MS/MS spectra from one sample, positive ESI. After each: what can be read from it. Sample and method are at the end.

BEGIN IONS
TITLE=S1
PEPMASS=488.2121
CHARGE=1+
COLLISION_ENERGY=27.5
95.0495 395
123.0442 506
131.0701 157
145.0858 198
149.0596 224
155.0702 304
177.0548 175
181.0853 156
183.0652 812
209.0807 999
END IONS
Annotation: C22H34NO11+; most likely C22H30O11 as [M+NH4]+. No structure assigned. (p = 0.99).
Annotated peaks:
95.0495 C6H7O+
123.0442 C7H7O2+
131.0701 C6H11O3+
145.0858 C7H13O3+
149.0596 C9H9O2+
155.0702 C8H11O3+
177.0548 C10H9O3+
181.0853 C10H13O3+
183.0652 C9H11O4+
209.0807 C11H13O4+

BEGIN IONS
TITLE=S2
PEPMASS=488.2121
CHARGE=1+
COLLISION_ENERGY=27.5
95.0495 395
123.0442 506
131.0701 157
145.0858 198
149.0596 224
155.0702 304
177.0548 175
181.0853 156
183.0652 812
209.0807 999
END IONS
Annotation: C22H34NO11+; most likely C22H30O11 as [M+NH4]+. No structure assigned. (p = 0.99).
Annotated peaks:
95.0495 C6H7O+
123.0442 C7H7O2+
131.0701 C6H11O3+
145.0858 C7H13O3+
149.0596 C9H9O2+
155.0702 C8H11O3+
177.0548 C10H9O3+
181.0853 C10H13O3+
183.0652 C9H11O4+
209.0807 C11H13O4+

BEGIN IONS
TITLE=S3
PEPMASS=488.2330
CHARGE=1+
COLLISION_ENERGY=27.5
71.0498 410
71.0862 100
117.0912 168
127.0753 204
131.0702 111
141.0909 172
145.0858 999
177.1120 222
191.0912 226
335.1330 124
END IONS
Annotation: C19H38NO13+; most likely C19H34O13 as [M+NH4]+. No structure assigned. (p = 0.91).
Annotated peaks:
71.0498 C4H7O+
71.0862 C5H11+
117.0912 C6H13O2+
127.0753 C7H11O2+
131.0702 C6H11O3+
141.0909 C8H13O2+
145.0858 C7H13O3+
177.1120 C8H17O4+
191.0912 C8H15O5+

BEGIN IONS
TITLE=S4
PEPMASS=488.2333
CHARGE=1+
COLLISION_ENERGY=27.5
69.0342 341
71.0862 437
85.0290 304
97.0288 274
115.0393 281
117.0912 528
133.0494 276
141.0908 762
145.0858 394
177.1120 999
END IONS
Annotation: C19H38NO13+; most likely C19H34O13 as [M+NH4]+. No structure assigned. Class: Fatty Acyls. (p = 0.98).
Annotated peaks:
69.0342 C4H5O+
71.0862 C5H11+
85.0290 C4H5O2+
97.0288 C5H5O2+
115.0393 C5H7O3+
117.0912 C6H13O2+
133.0494 C5H9O4+
141.0908 C8H13O2+
145.0858 C7H13O3+
177.1120 C8H17O4+

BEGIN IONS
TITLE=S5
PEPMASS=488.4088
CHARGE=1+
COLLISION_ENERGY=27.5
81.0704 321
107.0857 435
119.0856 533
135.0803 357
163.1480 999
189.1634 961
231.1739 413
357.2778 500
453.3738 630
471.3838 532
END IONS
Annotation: C31H54NO3+; most likely C31H50O3 as [M+NH4]+. No structure assigned. (p = 0.84).
Annotated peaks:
81.0704 C6H9+
107.0857 C8H11+
119.0856 C9H11+
135.0803 C9H11O+
163.1480 C12H19+
189.1634 C14H21+
231.1739 C16H23O+
453.3738 C31H49O2+ loss of H2O + NH3
471.3838 C31H51O3+ loss of NH3

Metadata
Source given for the study: Quercus aliena var. acutiserrata
Mass spectrometer: Q Exactive
Title: Reference metabolome of Quercus aliena var. acutiserrata, several tissues, redundant spectra removed
